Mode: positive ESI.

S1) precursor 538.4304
57.070 (3%)
71.085 (7%) "C5H11+"
85.101 (8%) "C6H13+"
87.044 (100%) "C4H7O2+"
89.059 (3%)
131.070 (3%)
133.085 (5%)
281.294 (8%)
282.277 (34%) "C18H36NO+"
283.282 (22%)
299.305 (11%)
300.308 (7%)
Best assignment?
Composition C28H60NO8+; not identified further. Estimated probability 0.99. Eluted at 10.8 min.

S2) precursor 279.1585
51.928 (19%)
72.895 (27%)
74.002 (22%)
76.876 (22%)
103.886 (22%)
118.119 (28%)
137.060 (23%) "C8H9O2+"
149.023 (100%) "C8H5O3+"
167.033 (30%) "C8H7O4+"
173.095 (45%) "C12H13O+"
175.113 (29%)
189.089 (27%)
191.106 (46%) "C12H15O2+ (C4H8O2 lost)"
201.856 (23%)
205.086 (41%)
215.105 (22%)
219.101 (58%) "C13H15O3+ (C3H8O lost)"
233.117 (55%) "C14H17O3+ (C2H6O lost)"
261.114 (52%)
279.161 (60%)
What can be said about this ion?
Composition C16H23O4+; not identified further. Estimated probability 0.98. Eluted at 16.0 min.
Structure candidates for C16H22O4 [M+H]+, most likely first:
Dibutyl terephthalate, CCCCOC(=O)c1ccc(C(=O)OCCCC)cc1: 0.12
Octyl hydrogen phthalate, CCCCCCCCOC(=O)c1ccccc1C(=O)O: 0.07
Dibutyl phthalate, CCCCOC(=O)c1ccccc1C(=O)OCCCC: 0.07
2-Methyl butyl propyl phthalate, CCCOC(=O)c1ccccc1C(=O)OCC(C)CC: 0.05
other: 0.69

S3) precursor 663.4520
439.202 (19%) "C26H32O4P+"
495.264 (100%) "C30H40O4P+"
496.268 (6%)
551.326 (35%) "C34H48O4P+"
552.330 (3%)
607.389 (5%) "C38H56O4P+ (C4H8 lost)"
Best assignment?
[M+H]+, C42H63O4P, CC(C)(C)c1ccc(OP(=O)(Oc2ccc(C(C)(C)C)cc2C(C)(C)C)Oc2ccc(C(C)(C)C)cc2C(C)(C)C)c(C(C)(C)C)c1, Tris(2,4-di-tert-butylphenyl)phosphate [level 2]. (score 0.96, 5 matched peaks). Eluted at 12.5 min.

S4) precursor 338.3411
69.069 (29%) "C5H9+"
71.085 (22%) "C5H11+"
81.069 (27%) "C6H9+"
83.085 (58%) "C6H11+"
85.101 (19%) "C6H13+"
95.085 (41%) "C7H11+"
97.064 (17%) "C6H9O+"
97.101 (68%) "C7H13+"
100.075 (27%) "C5H10NO+"
109.101 (34%) "C8H13+"
111.080 (21%) "C7H11O+"
111.116 (45%) "C8H15+"
114.091 (41%) "C6H12NO+"
121.101 (30%) "C9H13+"
123.116 (20%) "C9H15+"
125.096 (20%) "C8H13O+"
128.107 (33%) "C7H14NO+"
135.116 (40%) "C10H15+"
139.111 (19%) "C9H15O+"
142.122 (21%) "C8H16NO+"
149.132 (38%) "C11H17+"
156.138 (15%) "C9H18NO+"
163.148 (24%) "C12H19+"
177.163 (17%) "C13H21+"
303.304 (57%) "C22H39+ (H2O + NH3 lost)"
304.307 (16%)
321.314 (44%) "C22H41O+ (NH3 lost)"
338.341 (100%) "precursor"
What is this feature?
Ion C22H44NO+, likely [M+H]+ of C22H43NO; structure open. Likely class: Fatty Acyls. Estimated probability 0.97. Eluted at 12.0 min.

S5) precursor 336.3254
69.069 (8%) "C5H9+"
81.069 (20%) "C6H9+"
83.085 (17%) "C6H11+"
95.085 (30%) "C7H11+"
97.101 (23%) "C7H13+"
100.075 (8%) "C5H10NO+"
109.101 (27%) "C8H13+"
111.116 (14%) "C8H15+"
114.091 (12%) "C6H12NO+"
121.101 (14%) "C9H13+"
123.116 (19%) "C9H15+"
128.106 (12%) "C7H14NO+"
133.101 (10%) "C10H13+"
135.116 (16%) "C10H15+"
137.132 (13%) "C10H17+"
142.122 (9%) "C8H16NO+"
147.116 (10%) "C11H15+"
149.132 (13%) "C11H17+"
151.148 (8%) "C11H19+"
161.132 (10%) "C12H17+"
163.148 (8%) "C12H19+"
175.147 (10%) "C13H19+"
219.210 (8%) "C16H27+"
301.288 (66%) "C22H37+ (H2O + NH3 lost)"
302.291 (12%)
319.299 (100%) "C22H39O+ (NH3 lost)"
320.302 (22%)
336.325 (79%) "precursor"
What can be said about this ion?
Composition C22H42NO+; not identified further. Estimated probability 0.98. Eluted at 11.6 min.

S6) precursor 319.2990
67.054 (4%) "C5H7+"
69.069 (2%) "C5H9+"
81.069 (12%) "C6H9+"
83.085 (3%) "C6H11+"
95.085 (18%) "C7H11+"
97.101 (4%) "C7H13+"
107.085 (2%) "C8H11+"
109.101 (16%) "C8H13+"
111.116 (2%) "C8H15+"
121.101 (5%) "C9H13+"
123.116 (12%) "C9H15+"
133.100 (3%) "C10H13+"
135.116 (5%) "C10H15+"
137.132 (7%) "C10H17+"
147.116 (2%) "C11H15+"
149.132 (3%) "C11H17+"
151.148 (5%) "C11H19+"
161.132 (2%) "C12H17+"
165.163 (2%) "C12H21+"
175.147 (2%) "C13H19+"
179.178 (2%) "C13H23+"
189.163 (2%) "C14H21+"
205.195 (2%) "C15H25+"
221.189 (2%) "C15H25O+ (C7H14 lost)"
235.205 (2%) "C16H27O+ (C6H12 lost)"
249.221 (3%) "C17H29O+ (C5H10 lost)"
301.288 (17%) "C22H37+ (H2O lost)"
319.298 (100%) "precursor"
What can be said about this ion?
Composition C22H39O+; not identified further. Estimated probability 1.00. Eluted at 11.6 min.

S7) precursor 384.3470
69.051 (19%)
87.094 (19%)
92.968 (19%)
97.100 (39%) "C7H13+"
111.116 (23%) "C8H15+"
135.115 (22%) "C10H15+"
264.796 (22%)
321.314 (46%) "C22H41O+ (CH5NO2 lost)"
328.079 (39%)
338.340 (100%) "C22H44NO+ (CH2O2 lost)"
Which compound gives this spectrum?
Composition C23H46NO3+; not identified further. Estimated probability 0.97. Eluted at 11.1 min.

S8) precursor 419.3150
57.069 (10%) "C4H9+"
71.085 (39%) "C5H11+"
71.934 (2%)
81.112 (3%)
85.101 (26%) "C6H13+"
149.023 (100%) "C8H5O3+"
167.032 (5%) "C8H7O4+"
384.087 (2%)
Identity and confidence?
Formula only (level 4): C26H42O4, [M+H]+. Eluted at 11.9 min.

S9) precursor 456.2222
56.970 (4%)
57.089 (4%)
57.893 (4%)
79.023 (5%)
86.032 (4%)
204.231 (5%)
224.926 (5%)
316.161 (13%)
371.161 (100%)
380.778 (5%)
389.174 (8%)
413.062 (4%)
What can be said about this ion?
Not annotated. Eluted at 11.6 min.

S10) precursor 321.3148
57.070 (2%) "C4H9+"
67.054 (2%) "C5H7+"
69.069 (8%) "C5H9+"
71.085 (3%) "C5H11+"
81.069 (8%) "C6H9+"
83.085 (15%) "C6H11+"
85.101 (3%) "C6H13+"
95.085 (12%) "C7H11+"
97.064 (2%) "C6H9O+"
97.101 (19%) "C7H13+"
107.085 (2%) "C8H11+"
109.101 (11%) "C8H13+"
111.080 (3%) "C7H11O+"
111.116 (12%) "C8H15+"
121.101 (5%) "C9H13+"
123.116 (8%) "C9H15+"
125.096 (2%) "C8H13O+"
125.132 (4%) "C9H17+"
135.116 (7%) "C10H15+"
137.132 (4%) "C10H17+"
149.132 (6%) "C11H17+"
151.148 (2%) "C11H19+"
163.148 (4%) "C12H19+"
177.163 (2%) "C13H21+"
191.179 (2%) "C14H23+"
303.304 (22%) "C22H39+ (H2O lost)"
304.307 (4%)
321.314 (100%) "precursor"
Identity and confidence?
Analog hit: FA 18:1 | [M+H-H2O]+ | delta +56.0626 | +C4H8. That gives C22H41O+. Suggests C4H8 more (longer chain). Possibly an in-source product of S4. Eluted at 12.0 min.

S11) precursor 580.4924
69.069 (11%) "C5H9+"
81.069 (21%) "C6H9+"
83.085 (25%) "C6H11+"
95.085 (32%) "C7H11+"
97.100 (35%) "C7H13+"
107.085 (9%) "C8H11+"
109.101 (30%) "C8H13+"
111.116 (21%) "C8H15+"
114.091 (10%) "C6H12NO+"
121.100 (16%) "C9H13+"
123.116 (17%) "C9H15+"
133.100 (10%) "C10H13+"
135.116 (17%) "C10H15+"
137.132 (11%) "C10H17+"
147.116 (10%) "C11H15+"
149.131 (15%) "C11H17+"
151.148 (11%) "C11H19+"
161.132 (11%) "C12H17+"
163.147 (25%) "C12H19+"
175.146 (11%) "C13H19+"
181.158 (17%) "C12H21O+"
226.179 (32%) "C13H24NO2+"
245.174 (17%) "C13H25O4+"
301.288 (39%) "C22H37+"
319.298 (100%) "C22H39O+"
336.324 (23%) "C22H42NO+"
354.337 (12%)
355.319 (19%) "C22H43O3+"
Annotation?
Ion formula probably C35H66NO5+. Estimated probability 0.82. Eluted at 11.0 min.

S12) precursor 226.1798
67.054 (3%)
81.069 (16%) "C6H9+"
83.085 (5%) "C6H11+"
93.069 (8%) "C7H9+"
95.085 (19%) "C7H11+"
97.064 (3%) "C6H9O+"
97.100 (2%) "C7H13+"
105.069 (2%) "C8H9+"
107.085 (15%) "C8H11+"
109.101 (4%) "C8H13+"
111.080 (5%) "C7H11O+"
117.069 (2%) "C9H9+"
121.101 (8%) "C9H13+"
125.095 (2%) "C8H13O+"
131.085 (10%) "C10H11+ (C3H13NO2 lost)"
135.116 (3%) "C10H15+ (C3H9NO2 lost)"
142.122 (2%)
147.116 (5%) "C11H15+ (C2H9NO2 lost)"
149.132 (8%) "C11H17+ (C2H7NO2 lost)"
163.147 (27%) "C12H19+ (CH5NO2 lost)"
173.132 (46%) "C13H17+ (2 H2O + NH3 lost)"
180.174 (18%) "C12H22N+ (CH2O2 lost)"
181.158 (6%) "C12H21O+ (CH3NO lost)"
191.142 (15%) "C13H19O+ (H2O + NH3 lost)"
198.184 (6%)
208.169 (14%) "C13H22NO+ (H2O lost)"
209.153 (25%) "C13H21O2+ (NH3 lost)"
226.179 (100%) "precursor"
Identity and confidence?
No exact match. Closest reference: Brassylic acid, O=C(O)CCCCCCCCCCCC(=O)O ([M+H-H2O]+ 227.1642), shifted by -0.9840 (+HN -O). That gives C13H24NO2+. The link is tentative. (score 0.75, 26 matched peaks). Eluted at 10.9 min.

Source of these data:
Source given for the study: environmental samples
MS platform: Q Exactive
Sample: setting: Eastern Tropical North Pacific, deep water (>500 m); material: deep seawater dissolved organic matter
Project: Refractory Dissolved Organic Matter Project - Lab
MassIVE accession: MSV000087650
